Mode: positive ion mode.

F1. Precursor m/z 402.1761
89.060  77.5% C4H9O2+,
117.055  38.6% C5H9O3+,
133.086  44.7% C6H13O3+,
243.102  32.1% C15H15O3+,
247.097  27.7%,
261.112  37.4% C15H17O4+,
275.128  30.9% C16H19O4+,
289.107  46.3% C16H17O5+,
303.123  42.7% C17H19O5+ loss of CH9NO4,
307.118  54.3% C16H19O6+ loss of C2H9NO3,
321.133  68.0% C17H21O6+ loss of CH7NO3,
335.113  45.1% C17H19O7+ loss of CH9NO2,
339.144  47.2% C17H23O7+ loss of CH5NO2,
349.128  68.0% C18H21O7+ loss of 2 H2O + NH3,
349.165  38.4%,
353.124  35.5% C17H21O8+ loss of CH7NO,
367.139  100.0% C18H23O8+ loss of H2O + NH3,
385.149  40.8% C18H25O9+ loss of NH3
Annotation: Likely formula C18H24O9 ([M+NH4]+, ion C18H28NO9+). Retention time: 5.1 min.

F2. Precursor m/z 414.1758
87.044  30.3% C4H7O2+,
89.060  36.5% C4H9O2+,
117.055  41.0% C5H9O3+,
133.086  36.0% C6H13O3+,
273.112  34.8% C16H17O4+,
287.128  32.7% C17H19O4+,
301.107  36.8% C17H17O5+,
315.122  36.8% C18H19O5+ loss of CH9NO4,
319.118  39.9% C17H19O6+ loss of C2H9NO3,
333.133  54.0% C18H21O6+ loss of CH7NO3,
347.113  27.7% C18H19O7+ loss of CH9NO2,
351.144  48.2% C18H23O7+ loss of CH5NO2,
361.128  53.7% C19H21O7+ loss of 2 H2O + NH3,
361.165  42.8%,
365.124  32.1% C18H21O8+ loss of CH7NO,
379.139  100.0% C19H23O8+ loss of H2O + NH3,
379.177  34.6%,
397.150  45.9% C19H25O9+ loss of NH3
Annotation: Likely formula C19H24O9 ([M+NH4]+, ion C19H28NO9+). Retention time: 5.1 min.

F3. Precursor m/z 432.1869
231.102  49.7% C14H15O3+,
259.097  44.5%,
273.112  48.6% C16H17O4+,
277.107  39.2%,
291.123  54.2% C16H19O5+,
301.107  43.2% C17H17O5+,
305.102  41.8% C16H17O6+,
319.118  71.8% C17H19O6+,
333.133  67.7% C18H21O6+ loss of CH9NO4,
337.129  71.8% C17H21O7+ loss of C2H9NO3,
347.113  57.2% C18H19O7+ loss of CH11NO3,
351.144  73.4% C18H23O7+ loss of CH7NO3,
361.128  37.5% C19H21O7+ loss of H9NO3,
365.123  63.5% C18H21O8+ loss of CH9NO2,
369.154  37.8% C18H25O8+ loss of CH5NO2,
379.139  97.5% C19H23O8+ loss of 2 H2O + NH3,
383.135  43.8%,
397.151  100.0% C19H25O9+ loss of H2O + NH3
Annotation: Likely formula C19H26O10 ([M+NH4]+, ion C19H30NO10+). Retention time: 5.1 min.

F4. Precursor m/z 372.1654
101.060  16.9% C5H9O2+,
115.075  14.9% C6H11O2+,
116.071  100.0%,
134.081  8.0%,
231.102  5.9% C14H15O3+,
245.118  4.7% C15H17O3+,
259.097  4.7% C15H15O4+,
273.113  5.1% C16H17O4+ loss of CH9NO4,
277.108  6.5% C15H17O5+ loss of C2H9NO3,
291.123  9.4% C16H19O5+ loss of CH7NO3,
305.103  4.7% C16H17O6+ loss of CH9NO2,
309.134  7.9% C16H21O6+ loss of CH5NO2,
319.118  8.4% C17H19O6+ loss of 2 H2O + NH3,
319.155  7.1%,
323.113  4.9% C16H19O7+ loss of CH7NO,
337.129  16.3% C17H21O7+ loss of H2O + NH3,
337.165  6.8%,
355.139  9.6% C17H23O8+ loss of NH3
Annotation: The ion is C17H26NO8+. Retention time: 5.1 min.

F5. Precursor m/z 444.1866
89.060  32.1% C4H9O2+,
99.044  33.8% C5H7O2+,
285.112  37.7% C17H17O4+,
303.123  43.0% C17H19O5+,
317.139  33.9% C18H21O5+,
331.118  54.3% C18H19O6+,
345.134  43.0% C19H21O6+ loss of CH9NO4,
349.129  49.5% C18H21O7+ loss of C2H9NO3,
359.113  31.1% C19H19O7+ loss of CH11NO3,
363.144  68.2% C19H23O7+ loss of CH7NO3,
377.124  51.2% C19H21O8+ loss of CH9NO2,
381.155  42.2% C19H25O8+ loss of CH5NO2,
391.139  73.2% C20H23O8+ loss of 2 H2O + NH3,
391.177  31.2%,
395.134  36.8% C19H23O9+ loss of CH7NO,
402.195  33.5%,
409.149  100.0% C20H25O9+ loss of H2O + NH3,
427.163  35.8%
Annotation: Likely formula C20H26O10 ([M+NH4]+, ion C20H30NO10+). Retention time: 5.2 min.

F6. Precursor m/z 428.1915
269.118  27.0% C17H17O3+,
273.113  25.8%,
287.128  38.1% C17H19O4+,
301.144  29.2% C18H21O4+,
315.123  42.0% C18H19O5+,
329.139  41.6% C19H21O5+ loss of CH9NO4,
333.134  40.6% C18H21O6+ loss of C2H9NO3,
343.118  25.7% C19H19O6+ loss of CH11NO3,
347.149  63.2% C19H23O6+ loss of CH7NO3,
357.133  28.6% C20H21O6+ loss of H9NO3,
361.129  35.1% C19H21O7+ loss of CH9NO2,
365.123  29.6% C18H21O8+ loss of C2H9NO,
365.161  36.8% C19H25O7+ loss of CH5NO2,
375.144  70.8% C20H23O7+ loss of 2 H2O + NH3,
379.140  27.6% C19H23O8+ loss of CH7NO,
393.115  31.6%,
393.155  100.0% C20H25O8+ loss of H2O + NH3,
411.166  47.4% C20H27O9+ loss of NH3
Annotation: Likely formula C20H26O9 ([M+NH4]+, ion C20H30NO9+). Retention time: 5.2 min.

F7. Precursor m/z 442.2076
89.060  13.4% C4H9O2+,
99.044  100.0% C5H7O2+,
301.108  9.0%,
301.144  8.6% C18H21O4+,
315.123  9.8% C18H19O5+,
329.102  8.5% C18H17O6+,
329.139  11.1% C19H21O5+,
343.155  12.0% C20H23O5+ loss of CH9NO4,
347.113  10.1% C18H19O7+ loss of C3H13NO2,
361.128  14.4% C19H21O7+ loss of C2H11NO2,
361.166  12.6%,
371.150  8.6% C21H23O6+ loss of H9NO3,
379.139  13.5% C19H23O8+ loss of C2H9NO,
389.122  10.5%,
389.161  18.0% C21H25O7+ loss of 2 H2O + NH3,
407.133  18.8%,
407.172  19.2% C21H27O8+ loss of H2O + NH3,
425.145  10.6%
Annotation: Likely formula C21H28O9 ([M+NH4]+, ion C21H32NO9+). Retention time: 5.2 min.

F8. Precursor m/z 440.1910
281.118  24.8% C18H17O3+,
299.128  32.6% C18H19O4+,
313.144  31.3% C19H21O4+,
317.139  26.6% C18H21O5+,
327.123  31.8% C19H19O5+,
341.139  39.1% C20H21O5+ loss of CH9NO4,
345.134  32.7% C19H21O6+ loss of C2H9NO3,
359.150  63.1% C20H23O6+ loss of CH7NO3,
363.145  22.3%,
373.129  32.4% C20H21O7+ loss of CH9NO2,
377.123  23.6% C19H21O8+ loss of C2H9NO,
377.161  38.8% C20H25O7+ loss of CH5NO2,
387.144  60.4% C21H23O7+ loss of 2 H2O + NH3,
387.183  27.5%,
391.142  24.0%,
405.115  27.5%,
405.155  100.0% C21H25O8+ loss of H2O + NH3,
423.169  63.6%
Annotation: Likely formula C21H26O9 ([M+NH4]+, ion C21H30NO9+). Retention time: 5.2 min.

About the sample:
Source given for the study: environmental samples
Acquired on: Q Exactive
Study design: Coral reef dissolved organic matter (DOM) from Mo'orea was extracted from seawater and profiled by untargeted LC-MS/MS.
Setting: coral reef, Mo'orea
Material: seawater DOM (PPL extract)
Method: Q Exactive LC-MS/MS, PPL extract
Dataset: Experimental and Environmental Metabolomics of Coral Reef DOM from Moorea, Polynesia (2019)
